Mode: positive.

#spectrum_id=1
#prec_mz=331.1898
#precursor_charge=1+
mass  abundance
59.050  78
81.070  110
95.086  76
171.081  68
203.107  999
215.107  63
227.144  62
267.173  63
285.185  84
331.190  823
Composition C20H27O4+; not identified further. Confidence 1.00. Elutes at 4.0 min.
Assigned peaks: 331.190 = C20H27O4+ precursor; 285.185 = C19H25O2+ loss of CH2O2; 267.173 = C19H23O+ loss of CH2O2 + H2O; 227.144 = C16H19O+; 215.107 = C14H15O2+; 203.107 = C13H15O2+; 171.081 = C12H11O+; 95.086 = C7H11+; 81.070 = C6H9+; 59.050 = C3H7O+

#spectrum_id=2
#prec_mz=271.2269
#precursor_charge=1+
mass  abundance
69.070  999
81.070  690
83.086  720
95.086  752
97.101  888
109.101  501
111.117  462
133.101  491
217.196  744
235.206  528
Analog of 16-hydroxypalmitic acid (O=C(O)CCCCCCCCCCCCCCCO); mass difference -2.0157, -H2. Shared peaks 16, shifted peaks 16. Likely C16H30O3, observed as [M+H]+. Suggests two fewer hydrogens (one more ring or double bond). The link is tentative. Elutes at 4.0 min.
Assigned peaks: 235.206 = C16H27O+ loss of 2 H2O; 217.196 = C16H25+ loss of 3 H2O; 111.117 = C8H15+; 109.101 = C8H13+; 97.101 = C7H13+; 95.086 = C7H11+; 83.086 = C6H11+; 81.070 = C6H9+; 69.070 = C5H9+

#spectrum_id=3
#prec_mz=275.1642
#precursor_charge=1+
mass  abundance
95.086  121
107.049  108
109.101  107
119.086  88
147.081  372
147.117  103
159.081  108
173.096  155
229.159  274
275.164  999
Composition C17H23O3+; not identified further. May be an in-source fragment. Confidence 1.00. Elutes at 4.0 min.
Assigned peaks: 275.164 = C17H23O3+ precursor; 229.159 = C16H21O+ loss of CH2O2; 173.096 = C12H13O+; 159.081 = C11H11O+; 147.117 = C11H15+; 147.081 = C10H11O+; 119.086 = C9H11+; 109.101 = C8H13+; 107.049 = C7H7O+; 95.086 = C7H11+

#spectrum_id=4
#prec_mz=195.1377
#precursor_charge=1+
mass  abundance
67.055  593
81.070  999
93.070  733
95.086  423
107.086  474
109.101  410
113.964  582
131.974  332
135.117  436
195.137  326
Composition C12H19O2+; not identified further. Confidence 1.00. Elutes at 4.0 min.
Assigned peaks: 195.137 = C12H19O2+ precursor; 135.117 = C10H15+ loss of C2H4O2; 109.101 = C8H13+ loss of C4H6O2; 107.086 = C8H11+ loss of C4H8O2; 95.086 = C7H11+; 93.070 = C7H9+; 81.070 = C6H9+; 67.055 = C5H7+

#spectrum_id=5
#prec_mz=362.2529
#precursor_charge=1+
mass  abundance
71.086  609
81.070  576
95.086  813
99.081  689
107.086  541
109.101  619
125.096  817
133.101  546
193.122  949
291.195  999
Likely formula C18H32O6 ([M+NH4]+, ion C18H36NO6+). Confidence 0.98. Elutes at 4.0 min.
Assigned peaks: 291.195 = C18H27O3+ loss of H9NO3; 193.122 = C12H17O2+; 109.101 = C8H13+; 107.086 = C8H11+; 99.081 = C6H11O+; 95.086 = C7H11+; 81.070 = C6H9+; 71.086 = C5H11+

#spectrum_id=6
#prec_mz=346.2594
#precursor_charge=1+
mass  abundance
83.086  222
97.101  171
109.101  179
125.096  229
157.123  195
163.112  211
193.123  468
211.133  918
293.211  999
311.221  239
Likely formula C18H32O5 ([M+NH4]+, ion C18H36NO5+). Confidence 0.99. Elutes at 4.0 min.
Assigned peaks: 311.221 = C18H31O4+ loss of H2O + NH3; 293.211 = C18H29O3+ loss of 2 H2O + NH3; 163.112 = C11H15O+; 157.123 = C9H17O2+; 109.101 = C8H13+; 97.101 = C7H13+; 83.086 = C6H11+

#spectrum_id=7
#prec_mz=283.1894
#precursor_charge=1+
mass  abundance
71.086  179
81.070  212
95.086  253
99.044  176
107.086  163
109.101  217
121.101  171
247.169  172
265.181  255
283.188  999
Unknown. Elutes at 4.1 min.

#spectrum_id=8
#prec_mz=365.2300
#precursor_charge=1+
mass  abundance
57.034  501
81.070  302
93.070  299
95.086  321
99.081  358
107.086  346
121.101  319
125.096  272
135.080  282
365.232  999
Composition C21H33O5+; not identified further. Confidence 1.00. Elutes at 4.1 min.
Assigned peaks: 365.232 = C21H33O5+ precursor; 135.080 = C9H11O+; 107.086 = C8H11+; 99.081 = C6H11O+; 95.086 = C7H11+; 93.070 = C7H9+; 81.070 = C6H9+; 57.034 = C3H5O+

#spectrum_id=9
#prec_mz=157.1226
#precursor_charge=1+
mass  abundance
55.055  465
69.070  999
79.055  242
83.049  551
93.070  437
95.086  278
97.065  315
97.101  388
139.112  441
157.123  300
Composition C9H17O2+; not identified further. Confidence 1.00. Elutes at 4.1 min.
Assigned peaks: 157.123 = C9H17O2+ precursor; 139.112 = C9H15O+ loss of H2O; 97.101 = C7H13+ loss of C2H4O2; 97.065 = C6H9O+ loss of C3H8O; 95.086 = C7H11+ loss of C2H6O2; 93.070 = C7H9+ loss of C2H8O2; 83.049 = C5H7O+ loss of C4H10O; 79.055 = C6H7+ loss of C3H10O2; 69.070 = C5H9+ loss of C4H8O2; 55.055 = C4H7+

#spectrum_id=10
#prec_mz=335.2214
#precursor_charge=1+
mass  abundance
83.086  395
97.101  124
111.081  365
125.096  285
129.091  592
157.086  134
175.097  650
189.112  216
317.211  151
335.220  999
Tentative composition C20H31O4+. Confidence 0.64. Elutes at 4.1 min.
Assigned peaks: 335.220 = C20H31O4+ precursor; 317.211 = C20H29O3+ loss of H2O; 189.112 = C9H17O4+; 175.097 = C8H15O4+; 157.086 = C8H13O3+; 129.091 = C7H13O2+; 111.081 = C7H11O+; 97.101 = C7H13+; 83.086 = C6H11+

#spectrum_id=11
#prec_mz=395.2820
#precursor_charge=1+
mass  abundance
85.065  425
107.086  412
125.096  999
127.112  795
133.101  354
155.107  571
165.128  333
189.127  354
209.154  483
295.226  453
Composition C23H39O5+; not identified further. Confidence 0.98. Elutes at 4.1 min.
Assigned peaks: 295.226 = C18H31O3+; 209.154 = C13H21O2+; 189.127 = C13H17O+; 165.128 = C11H17O+; 155.107 = C9H15O2+; 127.112 = C8H15O+; 107.086 = C8H11+; 85.065 = C5H9O+

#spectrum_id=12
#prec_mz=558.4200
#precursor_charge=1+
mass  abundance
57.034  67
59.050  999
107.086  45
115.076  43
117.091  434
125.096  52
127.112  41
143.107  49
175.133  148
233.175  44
[M+NH4]+ of C27H56O10: PPG (9), CC(O)COC(C)COC(C)COC(C)COC(C)COC(C)COC(C)COC(C)COC(C)CO. Likely class: Organooxygen compounds. Confidence 0.91. Elutes at 4.2 min.
Assigned peaks: 233.175 = C12H25O4+; 175.133 = C9H19O3+; 143.107 = C8H15O2+; 127.112 = C8H15O+; 117.091 = C6H13O2+; 115.076 = C6H11O2+; 107.086 = C8H11+; 59.050 = C3H7O+; 57.034 = C3H5O+
Possible structures for C27H56O10 [M+NH4]+ (probability): PPG (9), CC(O)COC(C)COC(C)COC(C)COC(C)COC(C)COC(C)COC(C)COC(C)CO 91%; something else 9%

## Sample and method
Organism: Homo sapiens
MS platform: Q Exactive
Extract: ethanol-water (9:1)
Method: C18 positive ESI, Q Exactive
Material: arm skin
Clinical group: healthy
Data set: Amerindians UrbanizationGradient
Accession: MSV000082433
